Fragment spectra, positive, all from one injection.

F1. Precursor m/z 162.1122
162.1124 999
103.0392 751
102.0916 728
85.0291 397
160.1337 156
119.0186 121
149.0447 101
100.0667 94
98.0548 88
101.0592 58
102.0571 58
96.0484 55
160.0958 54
The ion is C7H16NO3+. Class: Organonitrogen compounds. Observed at 19 s.
Peak assignments: 162.1124: C7H16NO3+ precursor; 103.0392: C4H7O3+ (C3H9N lost); 102.0916: C5H12NO+ (C2H4O2 lost); 101.0592: C5H9O2+ (C2H7NO lost); 85.0291: C4H5O2+ (C3H11NO lost)

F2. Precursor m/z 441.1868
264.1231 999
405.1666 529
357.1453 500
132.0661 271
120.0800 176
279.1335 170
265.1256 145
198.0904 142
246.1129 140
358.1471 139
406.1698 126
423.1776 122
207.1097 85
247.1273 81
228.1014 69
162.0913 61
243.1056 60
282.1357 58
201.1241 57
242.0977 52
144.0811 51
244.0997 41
Likely formula C20H28N2O9 ([M+H]+, ion C20H29N2O9+). Class: Carboxylic acids and derivatives. Observed at 37 s.
Ranked candidates for C20H28N2O9 [M+H]+: O=C(CNC(Cc1ccccc1)C(=O)N1CC(O)CC1C(=O)O)C(O)C(O)C(O)CO (in silico): 0.19; not listed: 0.81
Peak assignments: 423.1776: C20H27N2O8+ (H2O lost); 405.1666: C20H25N2O7+ (2 H2O lost); 357.1453: C19H21N2O5+ (CH8O4 lost); 279.1335: C14H19N2O4+; 264.1231: C14H18NO4+; 247.1273: C10H19N2O5+; 246.1129: C14H16NO3+; 228.1014: C14H14NO2+; 201.1241: C9H17N2O3+; 198.0904: C13H12NO+; 162.0913: C10H12NO+; 144.0811: C10H10N+; 132.0661: C5H10NO3+; 120.0800: C8H10N+

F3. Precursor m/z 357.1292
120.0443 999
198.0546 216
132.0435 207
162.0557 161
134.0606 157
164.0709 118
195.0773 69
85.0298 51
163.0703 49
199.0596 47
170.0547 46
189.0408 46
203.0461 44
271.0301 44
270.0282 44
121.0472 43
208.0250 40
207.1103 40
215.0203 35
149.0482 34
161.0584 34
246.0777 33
Likely formula C15H20N2O8 ([M+H]+, ion C15H21N2O8+). Class: Carboxylic acids and derivatives. Observed at 48 s.
Peak assignments: 198.0546: C12H8NO2+; 195.0773: C9H11N2O3+; 164.0709: C9H10NO2+; 163.0703: C5H11N2O4+; 162.0557: C9H8NO2+; 134.0606: C8H8NO+; 132.0435: C8H6NO+; 120.0443: C7H6NO+

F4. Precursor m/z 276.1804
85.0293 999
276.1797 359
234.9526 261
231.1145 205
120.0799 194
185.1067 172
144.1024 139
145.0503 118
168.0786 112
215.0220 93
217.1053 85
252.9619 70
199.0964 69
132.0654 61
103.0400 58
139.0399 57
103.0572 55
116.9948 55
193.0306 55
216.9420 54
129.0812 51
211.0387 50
Lipid: CAR 6:0;O (C13H25NO5, [M+H]+). Observed at 57 s.
Peak assignments: 276.1797: C13H26NO5+ precursor; 199.0964: C10H15O4+ (C3H11NO lost); 145.0503: C6H9O4+; 144.1024: C7H14NO2+; 139.0399: C7H7O3+; 132.0654: C5H10NO3+; 120.0799: C8H10N+; 85.0293: C4H5O2+

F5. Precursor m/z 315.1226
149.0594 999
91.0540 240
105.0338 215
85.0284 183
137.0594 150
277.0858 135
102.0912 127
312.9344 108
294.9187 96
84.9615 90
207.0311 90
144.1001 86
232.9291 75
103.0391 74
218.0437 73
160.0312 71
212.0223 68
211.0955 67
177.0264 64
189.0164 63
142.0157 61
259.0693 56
The ion is C18H19O5+. Observed at 120 s.
Peak assignments: 211.0955: C11H15O4+; 149.0594: C9H9O2+; 137.0594: C8H9O2+; 105.0338: C7H5O+; 103.0391: C4H7O3+; 91.0540: C7H7+; 85.0284: C4H5O2+

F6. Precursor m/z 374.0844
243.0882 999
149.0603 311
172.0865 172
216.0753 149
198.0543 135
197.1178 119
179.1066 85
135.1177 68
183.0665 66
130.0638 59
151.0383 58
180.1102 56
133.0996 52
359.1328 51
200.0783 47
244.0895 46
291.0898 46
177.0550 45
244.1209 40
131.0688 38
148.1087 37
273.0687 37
Likely formula C16H17NO8 ([M+Na]+, ion C16H17NNaO8+). This ion alone may not settle the call. Observed at 163 s.
Peak assignments: 243.0882: C14H13NO3+•; 216.0753: C11H13NaO3+•; 198.0543: C12H8NO2+; 179.1066: C11H15O2+; 177.0550: C10H9O3+; 172.0865: C10H13NaO+•; 151.0383: C8H7O3+; 149.0603: C9H9O2+; 135.1177: C10H15+

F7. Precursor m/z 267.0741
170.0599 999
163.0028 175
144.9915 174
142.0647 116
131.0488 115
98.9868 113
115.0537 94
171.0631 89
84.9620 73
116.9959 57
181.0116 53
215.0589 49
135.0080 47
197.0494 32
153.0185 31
Likely formula C13H12N2O3 ([M+Na]+, ion C13H12N2NaO3+). Class: Carboxylic acids and derivatives. Observed at 201 s.
Ranked candidates for C13H12N2O3 [M+Na]+: Indolyl-3-acryloylglycine, O=C(O)CNC(=O)C=Cc1c[nH]c2ccccc12: 0.49; 2-[3-(1H-indol-2-yl)prop-2-enoylamino]acetic acid, O=C(O)CNC(=O)C=Cc1cc2ccccc2[nH]1: 0.18; not listed: 0.33
Peak assignments: 170.0599: C11H8NO+ (C2H4NNaO2 lost); 142.0647: C10H8N+; 131.0488: C9H7O+; 115.0537: C9H7+

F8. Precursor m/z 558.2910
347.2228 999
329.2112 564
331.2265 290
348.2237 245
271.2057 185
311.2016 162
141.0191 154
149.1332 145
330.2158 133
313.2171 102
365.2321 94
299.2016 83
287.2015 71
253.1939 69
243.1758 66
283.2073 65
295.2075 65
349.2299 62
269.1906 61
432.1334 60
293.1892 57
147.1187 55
Likely formula C27H40O11 ([M+NH4]+, ion C27H44NO11+). Class: Steroids and steroid derivatives. Observed at 239 s.
Ranked candidates for C27H40O11 [M+NH4]+: CC12CCC(OC3OC(C(=O)O)C(O)C(O)C3O)CC1CCC1C2C(=O)CC2(C)C1CCC2(O)C(=O)CO: 0.19; CC12CCC(O)CC1CCC1C2C(=O)CC2(C)C1CCC2(O)C(=O)COC1OC(C(=O)O)C(O)C(O)C1O: 0.19; Tetrahydroaldosterone-3-glucuronide, CC12CCC(OC3OC(C(=O)O)C(O)C(O)C3O)CC1CCC1C2C2CC3(C(O)O2)C(C(=O)CO)CCC13: 0.03; not listed: 0.59
Peak assignments: 365.2321: C21H33O5+; 347.2228: C21H31O4+; 331.2265: C21H31O3+; 329.2112: C21H29O3+; 313.2171: C21H29O2+; 299.2016: C20H27O2+; 293.1892: C21H25O+; 287.2015: C19H27O2+; 271.2057: C19H27O+; 269.1906: C19H25O+; 253.1939: C19H25+; 149.1332: C11H17+; 141.0191: C6H5O4+

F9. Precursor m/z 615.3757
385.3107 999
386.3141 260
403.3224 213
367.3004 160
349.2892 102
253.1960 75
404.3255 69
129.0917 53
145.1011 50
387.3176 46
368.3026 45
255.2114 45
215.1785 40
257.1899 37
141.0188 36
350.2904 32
Likely formula C32H54O11 ([M+H]+, ion C32H55O11+). Class: Steroids and steroid derivatives. Observed at 281 s.
Peak assignments: 403.3224: C26H43O3+; 385.3107: C26H41O2+; 255.2114: C19H27+; 253.1960: C19H25+; 145.1011: C11H13+; 129.0917: C7H13O2+

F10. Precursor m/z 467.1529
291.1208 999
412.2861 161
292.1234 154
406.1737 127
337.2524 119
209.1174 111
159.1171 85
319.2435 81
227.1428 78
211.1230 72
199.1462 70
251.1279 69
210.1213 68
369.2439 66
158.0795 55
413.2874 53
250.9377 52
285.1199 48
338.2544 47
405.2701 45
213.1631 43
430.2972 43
Likely formula C20H28O11 ([M+Na]+, ion C20H28NaO11+). Observed at 284 s.
Peak assignments: 291.1208: C14H20NaO5+; 251.1279: C14H19O4+; 227.1428: C16H19O+; 213.1631: C16H21+; 209.1174: C12H17O3+; 159.1171: C12H15+

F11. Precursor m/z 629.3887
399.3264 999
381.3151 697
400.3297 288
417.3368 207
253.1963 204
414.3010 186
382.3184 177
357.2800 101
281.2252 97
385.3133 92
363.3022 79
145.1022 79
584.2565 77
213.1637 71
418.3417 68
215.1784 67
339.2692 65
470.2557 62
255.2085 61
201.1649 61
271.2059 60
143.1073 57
Likely formula C33H56O11 ([M+H]+, ion C33H57O11+). Class: Steroids and steroid derivatives. Observed at 286 s.
Peak assignments: 417.3368: C27H45O3+; 399.3264: C27H43O2+; 357.2800: C24H37O2+; 339.2692: C24H35O+; 281.2252: C21H29+; 271.2059: C19H27O+; 253.1963: C19H25+; 215.1784: C16H23+; 213.1637: C16H21+; 143.1073: C8H15O2+

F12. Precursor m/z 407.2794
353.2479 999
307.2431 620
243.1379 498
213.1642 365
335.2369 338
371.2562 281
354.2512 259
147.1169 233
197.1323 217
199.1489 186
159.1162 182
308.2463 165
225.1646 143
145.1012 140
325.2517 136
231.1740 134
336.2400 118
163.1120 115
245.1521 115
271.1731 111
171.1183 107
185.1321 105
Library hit: 3-alpha-7-beta-12-keto; C24H38O5; [M+H]+; CC(CCC(=O)O)C1CCC2C3C(O)CC4CC(O)CCC4(C)C3CC(=O)C12C. A positional isomer or stereoisomer could give the same spectrum. (Lipids and lipid-like molecules / Steroids and steroid derivatives). Observed at 293 s.
Peak assignments: 371.2562: C24H35O3+ (2 H2O lost); 353.2479: C24H33O2+ (3 H2O lost); 335.2369: C24H31O+ (H8O4 lost); 325.2517: C23H33O+ (CH6O4 lost); 307.2431: C23H31+; 245.1521: C16H21O2+; 231.1740: C16H23O+; 213.1642: C16H21+; 199.1489: C15H19+; 197.1323: C15H17+; 185.1321: C14H17+; 163.1120: C11H15O+; 159.1162: C12H15+; 147.1169: C11H15+; 145.1012: C11H13+

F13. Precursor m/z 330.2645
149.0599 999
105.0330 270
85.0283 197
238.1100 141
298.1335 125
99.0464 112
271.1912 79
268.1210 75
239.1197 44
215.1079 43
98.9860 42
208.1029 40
The ion is C18H36NO4+. Class: Fatty Acyls. Observed at 308 s.
Peak assignments: 271.1912: C15H27O4+ (C3H9N lost); 149.0599: C9H9O2+; 105.0330: C7H5O+; 85.0283: C4H5O2+

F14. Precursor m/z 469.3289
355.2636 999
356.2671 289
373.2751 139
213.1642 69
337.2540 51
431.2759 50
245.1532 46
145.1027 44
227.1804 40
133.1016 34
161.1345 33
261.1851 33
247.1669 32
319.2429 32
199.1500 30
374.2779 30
Formula only (level 4): C25H44N2O6, [M+H]+. Observed at 310 s.
Peak assignments: 373.2751: C24H37O3+ (CH8N2O3 lost); 355.2636: C24H35O2+; 337.2540: C24H33O+; 245.1532: C16H21O2+; 213.1642: C16H21+

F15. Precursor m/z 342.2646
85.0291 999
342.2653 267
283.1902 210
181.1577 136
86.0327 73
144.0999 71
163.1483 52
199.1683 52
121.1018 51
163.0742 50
The ion is C19H36NO4+. Class: Fatty Acyls. Observed at 316 s.
Peak assignments: 342.2653: C19H36NO4+ precursor; 283.1902: C16H27O4+ (C3H9N lost); 199.1683: C12H23O2+; 181.1577: C12H21O+; 163.1483: C12H19+; 121.1018: C9H13+; 85.0291: C4H5O2+

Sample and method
Source: Homo sapiens
Instrument: impact
Sample: method: C18 RP-UHPLC, positive mode, Bruker Maxis Impact; material: Urine; clinical group: type 1 diabetes
Data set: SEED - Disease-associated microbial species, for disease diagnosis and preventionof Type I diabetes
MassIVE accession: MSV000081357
